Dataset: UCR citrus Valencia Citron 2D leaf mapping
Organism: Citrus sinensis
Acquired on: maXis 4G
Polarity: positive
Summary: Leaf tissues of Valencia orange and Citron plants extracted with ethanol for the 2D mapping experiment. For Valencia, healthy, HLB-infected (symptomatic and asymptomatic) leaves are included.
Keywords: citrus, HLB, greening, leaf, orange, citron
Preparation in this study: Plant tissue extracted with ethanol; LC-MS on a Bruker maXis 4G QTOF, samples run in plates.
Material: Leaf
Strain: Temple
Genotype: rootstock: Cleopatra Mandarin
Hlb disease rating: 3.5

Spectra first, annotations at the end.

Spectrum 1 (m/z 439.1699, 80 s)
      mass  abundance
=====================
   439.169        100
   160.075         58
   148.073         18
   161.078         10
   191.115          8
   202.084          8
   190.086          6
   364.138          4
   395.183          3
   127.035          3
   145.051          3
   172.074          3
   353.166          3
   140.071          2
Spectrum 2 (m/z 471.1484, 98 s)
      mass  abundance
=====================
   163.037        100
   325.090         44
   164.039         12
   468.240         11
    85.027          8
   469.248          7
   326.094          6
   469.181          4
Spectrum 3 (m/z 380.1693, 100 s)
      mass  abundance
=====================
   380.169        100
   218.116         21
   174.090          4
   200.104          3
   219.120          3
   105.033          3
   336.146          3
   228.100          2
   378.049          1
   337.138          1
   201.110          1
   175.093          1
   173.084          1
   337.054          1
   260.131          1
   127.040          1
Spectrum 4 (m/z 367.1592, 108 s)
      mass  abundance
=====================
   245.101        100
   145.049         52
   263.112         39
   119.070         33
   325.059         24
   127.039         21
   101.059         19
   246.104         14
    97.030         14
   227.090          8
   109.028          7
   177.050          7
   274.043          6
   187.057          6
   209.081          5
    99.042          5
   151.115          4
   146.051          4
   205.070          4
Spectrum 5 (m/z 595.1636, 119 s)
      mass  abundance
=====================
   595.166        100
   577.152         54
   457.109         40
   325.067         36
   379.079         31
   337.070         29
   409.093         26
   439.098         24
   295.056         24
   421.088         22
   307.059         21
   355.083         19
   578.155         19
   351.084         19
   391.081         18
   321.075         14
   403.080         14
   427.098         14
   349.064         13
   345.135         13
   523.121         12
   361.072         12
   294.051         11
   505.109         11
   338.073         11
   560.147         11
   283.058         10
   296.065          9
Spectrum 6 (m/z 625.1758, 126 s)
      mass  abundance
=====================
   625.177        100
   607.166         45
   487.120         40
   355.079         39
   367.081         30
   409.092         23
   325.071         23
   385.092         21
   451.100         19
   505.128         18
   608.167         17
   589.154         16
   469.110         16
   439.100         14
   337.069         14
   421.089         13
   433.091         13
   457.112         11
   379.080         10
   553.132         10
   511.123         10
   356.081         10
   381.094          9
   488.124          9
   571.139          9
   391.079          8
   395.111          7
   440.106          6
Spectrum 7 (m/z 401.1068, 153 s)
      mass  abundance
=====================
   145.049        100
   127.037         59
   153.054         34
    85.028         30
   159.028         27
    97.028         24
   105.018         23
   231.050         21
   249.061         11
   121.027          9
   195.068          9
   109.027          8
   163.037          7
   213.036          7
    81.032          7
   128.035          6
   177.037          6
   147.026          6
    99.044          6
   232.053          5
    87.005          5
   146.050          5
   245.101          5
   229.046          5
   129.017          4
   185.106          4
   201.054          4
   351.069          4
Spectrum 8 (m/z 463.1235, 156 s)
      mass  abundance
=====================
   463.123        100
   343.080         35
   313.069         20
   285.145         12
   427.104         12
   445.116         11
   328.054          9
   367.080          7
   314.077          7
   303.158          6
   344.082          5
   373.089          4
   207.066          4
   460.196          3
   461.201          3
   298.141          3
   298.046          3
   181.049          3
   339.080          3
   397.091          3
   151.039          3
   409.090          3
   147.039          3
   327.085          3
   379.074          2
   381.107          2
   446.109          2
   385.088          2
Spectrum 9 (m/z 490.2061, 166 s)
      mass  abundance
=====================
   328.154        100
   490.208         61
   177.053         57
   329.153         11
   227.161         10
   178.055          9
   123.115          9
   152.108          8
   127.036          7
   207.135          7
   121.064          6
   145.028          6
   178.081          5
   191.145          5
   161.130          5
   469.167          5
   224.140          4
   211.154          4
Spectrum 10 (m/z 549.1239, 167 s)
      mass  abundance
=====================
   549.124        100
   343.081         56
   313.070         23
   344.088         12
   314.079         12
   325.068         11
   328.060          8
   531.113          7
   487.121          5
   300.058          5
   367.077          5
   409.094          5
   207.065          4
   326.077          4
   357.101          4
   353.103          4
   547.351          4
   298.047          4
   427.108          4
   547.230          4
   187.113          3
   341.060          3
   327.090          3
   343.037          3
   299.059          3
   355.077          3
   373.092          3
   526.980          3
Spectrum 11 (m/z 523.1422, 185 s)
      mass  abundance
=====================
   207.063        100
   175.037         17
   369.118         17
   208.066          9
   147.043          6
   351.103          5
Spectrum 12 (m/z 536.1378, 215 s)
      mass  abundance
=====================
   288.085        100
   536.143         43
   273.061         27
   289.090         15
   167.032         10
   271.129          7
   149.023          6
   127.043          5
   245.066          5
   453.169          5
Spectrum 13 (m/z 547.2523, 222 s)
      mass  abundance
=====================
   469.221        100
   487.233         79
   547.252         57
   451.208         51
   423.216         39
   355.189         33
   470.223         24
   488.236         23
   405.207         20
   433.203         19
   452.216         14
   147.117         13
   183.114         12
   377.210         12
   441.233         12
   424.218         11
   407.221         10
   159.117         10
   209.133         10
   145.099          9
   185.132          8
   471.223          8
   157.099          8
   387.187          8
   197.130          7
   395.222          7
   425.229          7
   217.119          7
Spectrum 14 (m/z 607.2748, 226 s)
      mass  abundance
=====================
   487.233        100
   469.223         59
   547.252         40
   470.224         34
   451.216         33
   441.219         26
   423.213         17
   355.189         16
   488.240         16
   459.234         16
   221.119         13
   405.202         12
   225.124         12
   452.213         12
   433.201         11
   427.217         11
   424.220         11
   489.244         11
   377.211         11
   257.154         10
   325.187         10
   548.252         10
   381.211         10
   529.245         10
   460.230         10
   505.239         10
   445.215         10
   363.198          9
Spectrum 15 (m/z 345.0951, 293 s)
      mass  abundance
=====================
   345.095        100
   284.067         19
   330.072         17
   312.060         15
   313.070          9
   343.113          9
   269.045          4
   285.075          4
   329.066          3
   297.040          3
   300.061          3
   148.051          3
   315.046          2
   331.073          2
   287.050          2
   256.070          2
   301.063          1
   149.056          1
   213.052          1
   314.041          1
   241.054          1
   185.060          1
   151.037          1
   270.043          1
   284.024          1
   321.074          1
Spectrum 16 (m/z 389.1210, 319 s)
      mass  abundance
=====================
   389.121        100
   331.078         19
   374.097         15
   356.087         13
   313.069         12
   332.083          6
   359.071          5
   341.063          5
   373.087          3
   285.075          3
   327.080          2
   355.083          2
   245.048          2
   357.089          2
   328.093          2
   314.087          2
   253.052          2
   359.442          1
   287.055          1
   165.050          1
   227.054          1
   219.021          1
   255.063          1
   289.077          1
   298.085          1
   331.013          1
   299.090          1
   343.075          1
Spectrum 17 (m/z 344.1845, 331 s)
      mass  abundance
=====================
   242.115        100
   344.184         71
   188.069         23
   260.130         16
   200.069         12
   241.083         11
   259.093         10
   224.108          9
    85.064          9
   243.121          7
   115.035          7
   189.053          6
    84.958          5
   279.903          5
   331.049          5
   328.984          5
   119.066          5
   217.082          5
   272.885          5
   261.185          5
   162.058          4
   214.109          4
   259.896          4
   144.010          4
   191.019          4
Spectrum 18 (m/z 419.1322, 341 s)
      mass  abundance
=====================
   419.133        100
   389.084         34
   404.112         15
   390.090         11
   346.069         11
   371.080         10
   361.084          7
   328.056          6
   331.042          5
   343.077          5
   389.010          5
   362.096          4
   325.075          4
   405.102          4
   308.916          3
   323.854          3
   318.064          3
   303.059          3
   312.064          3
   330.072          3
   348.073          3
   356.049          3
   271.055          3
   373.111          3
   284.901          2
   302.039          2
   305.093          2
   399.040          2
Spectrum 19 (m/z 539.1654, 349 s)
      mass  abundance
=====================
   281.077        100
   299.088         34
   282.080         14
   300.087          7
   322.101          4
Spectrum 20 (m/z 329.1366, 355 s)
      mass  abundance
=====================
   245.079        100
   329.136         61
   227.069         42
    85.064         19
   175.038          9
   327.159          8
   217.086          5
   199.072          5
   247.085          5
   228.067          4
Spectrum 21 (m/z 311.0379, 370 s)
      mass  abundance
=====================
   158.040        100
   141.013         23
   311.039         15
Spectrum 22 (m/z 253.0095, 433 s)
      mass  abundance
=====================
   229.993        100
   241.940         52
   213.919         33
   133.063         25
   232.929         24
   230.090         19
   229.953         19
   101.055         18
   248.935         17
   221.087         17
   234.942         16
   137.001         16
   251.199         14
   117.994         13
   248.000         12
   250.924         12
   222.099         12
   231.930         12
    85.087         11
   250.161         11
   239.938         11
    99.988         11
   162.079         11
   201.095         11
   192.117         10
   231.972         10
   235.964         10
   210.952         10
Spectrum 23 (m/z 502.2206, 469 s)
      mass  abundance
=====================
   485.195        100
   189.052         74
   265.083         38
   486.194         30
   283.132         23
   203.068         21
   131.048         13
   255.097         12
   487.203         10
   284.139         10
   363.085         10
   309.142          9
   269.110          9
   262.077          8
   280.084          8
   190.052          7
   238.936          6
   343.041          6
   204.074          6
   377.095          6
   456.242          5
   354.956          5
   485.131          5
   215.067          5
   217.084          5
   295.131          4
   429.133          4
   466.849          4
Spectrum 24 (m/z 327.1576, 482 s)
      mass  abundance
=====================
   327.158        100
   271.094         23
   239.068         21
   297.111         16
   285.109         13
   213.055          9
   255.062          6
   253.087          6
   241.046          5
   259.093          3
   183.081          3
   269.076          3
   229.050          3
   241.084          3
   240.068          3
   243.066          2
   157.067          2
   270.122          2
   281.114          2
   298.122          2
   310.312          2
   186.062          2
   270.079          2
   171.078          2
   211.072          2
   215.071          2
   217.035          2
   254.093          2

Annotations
1 (439.1699): Fragments: 190.086 C11H12NO2+, 160.075 C10H10NO+. Likely formula C20H26N2O9 ([M+H]+, ion C20H27N2O9+). Estimated probability 0.97.
Ranked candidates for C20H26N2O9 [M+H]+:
  CNCCc1c[nH]c2ccc(OC3OC(COC(=O)CC(=O)O)C(O)C(O)C3O)cc12 (in silico) (18%)
  something else (82%)
2 (471.1484): Peaks explained: 325.090 C15H17O8+, 163.037 C9H7O3+. Likely formula C21H26O12 ([M+H]+, ion C21H27O12+). Estimated probability 0.94.
Ranked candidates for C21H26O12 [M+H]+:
  CC1OC(OCC2OC(Oc3ccc4ccc(=O)oc4c3)C(O)C(O)C2O)C(O)C(O)C1O (43%)
  CC1OC(OC2C(Oc3ccc4ccc(=O)oc4c3)OC(CO)C(O)C2O)C(O)C(O)C1O (6%)
  something else (51%)
3 (380.1693): Likely formula C19H25NO7 ([M+H]+, ion C19H26NO7+).
4 (367.1592): Likely formula C15H26O10 ([M+H]+, ion C15H27O10+). Likely class: Saccharolipids.
5 (595.1636): Neutral losses: H2O (water) to 577.152. Tentative: Vicenin 2 (C27H30O15, [M+H]+), O=c1cc(-c2ccc(O)cc2)oc2c(C3OC(CO)C(O)C(O)C3O)c(O)c(C3OC(CO)C(O)C(O)C3O)c(O)c12, or a close isomer. The spectrum does not separate it from 5,7-dihydroxy-3-(4-hydroxyphenyl)-6,8-bis[3,4,5-trihydroxy-6-(hydroxymethyl)oxan-2-yl]chromen-4-one (O=c1c(-c2ccc(O)cc2)coc2c(C3OC(CO)C(O)C(O)C3O)c(O)c(C3OC(CO)C(O)C(O)C3O)c(O)c12). Compound class: Phenylpropanoids and polyketides / Flavonoids.
6 (625.1758): Main product ions: 607.166 C28H31O15+, 487.120 C24H23O11+. The ion is C28H33O16+. Estimated probability 1.00.
7 (401.1068): Likely formula C17H20O11 ([M+H]+, ion C17H21O11+). Likely class: Organooxygen compounds.
Ranked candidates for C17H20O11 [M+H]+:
  COC(=O)c1ccccc1OC1OC(COC(=O)CC(=O)O)C(O)C(O)C1O (in silico) (18%)
  something else (82%)
8 (463.1235): The ion is C22H23O11+. Estimated probability 1.00.
9 (490.2061): Likely formula C25H31NO9 ([M+H]+, ion C25H32NO9+).
10 (549.1239): Likely formula C25H24O14 ([M+H]+, ion C25H25O14+).
11 (523.1422): Likely formula C24H26O13 ([M+H]+, ion C24H27O13+). Likely class: Organooxygen compounds.
12 (536.1378): Main product ions: 288.085 C15H14NO5+, 273.061 C11H13O8+, 245.066 C10H13O7+, 149.023 C8H5O3+. Likely formula C24H25NO13 ([M+H]+, ion C24H26NO13+). Estimated probability 0.90.
13 (547.2523): Main product ions: 487.233 C27H35O8+, 469.221 C27H33O7+, 451.208 C27H31O6+. The ion is C29H39O10+. Estimated probability 0.99.
14 (607.2748): Likely formula C31H42O12 ([M+H]+, ion C31H43O12+).
15 (345.0951): Peaks explained: 329.066 C17H13O7+, 313.070 C17H13O6+, 297.040 C16H9O6+, 285.075 C16H13O5+, 269.045 C15H9O5+, 185.060 C12H9O2+. Likely formula C18H16O7 ([M+H]+, ion C18H17O7+). Likely class: Flavonoids. Estimated probability 0.98.
Ranked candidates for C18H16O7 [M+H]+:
  Cirsilineol, COc1cc(-c2cc(=O)c3c(O)c(OC)c(OC)cc3o2)ccc1O (50%)
  Eupatorin, COc1ccc(-c2cc(=O)c3c(O)c(OC)c(OC)cc3o2)cc1O (31%)
  something else (19%)
16 (389.1210): C20H20O8, [M+H]+: Artemetin or an isomer (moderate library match). COc1ccc(-c2oc3cc(OC)c(OC)c(O)c3c(=O)c2OC)cc1OC
17 (344.1845): The ion is C20H26NO4+.
18 (419.1322): Likely formula C21H22O9 ([M+H]+, ion C21H23O9+).
Ranked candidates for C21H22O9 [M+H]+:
  Natsudaidain, COc1ccc(-c2oc3c(OC)c(OC)c(OC)c(OC)c3c(=O)c2O)cc1OC (7%)
  8-Hydroxy-3,5,7,3',4',5'-hexamethoxyflavone, COc1cc(-c2oc3c(O)c(OC)cc(OC)c3c(=O)c2OC)cc(OC)c1OC (5%)
  7-Hydroxy-3,3',4',5,6,8-hexamethoxyflavone, COc1ccc(-c2oc3c(OC)c(O)c(OC)c(OC)c3c(=O)c2OC)cc1OC (3%)
  something else (85%)
19 (539.1654): The ion is C30H28NaO8+.
20 (329.1366): The ion is C19H21O5+. Likely class: Coumarins and derivatives.
Ranked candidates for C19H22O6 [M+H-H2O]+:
  CC(C)CC(=O)OC1C(O)c2c(ccc3ccc(=O)oc23)OC1(C)C (13%)
  something else (87%)
21 (311.0379): Diflubenzuron, O=C(NC(=O)c1c(F)cccc1F)Nc1ccc(Cl)cc1; C14H9ClF2N2O2, [M+H]+. No standard was run. Likely class: Benzene and substituted derivatives.
Ranked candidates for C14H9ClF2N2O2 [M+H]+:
  Diflubenzuron, O=C(NC(=O)c1c(F)cccc1F)Nc1ccc(Cl)cc1 (93%)
  something else (7%)
22 (253.0095): No confident match or formula.
23 (502.2206): The ion is C30H32NO6+. Likely class: Coumarins and derivatives.
24 (327.1576): Likely formula C20H22O4 ([M+H]+, ion C20H23O4+).
Ranked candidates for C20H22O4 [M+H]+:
  Dentatin, C=CC(C)(C)c1c2c(c(OC)c3ccc(=O)oc13)C=CC(C)(C)O2 (17%)
  C=CC(C)(C)c1c(OC)c2c(c3ccc(=O)oc13)OC(C)(C)C=C2 (17%)
  something else (66%)
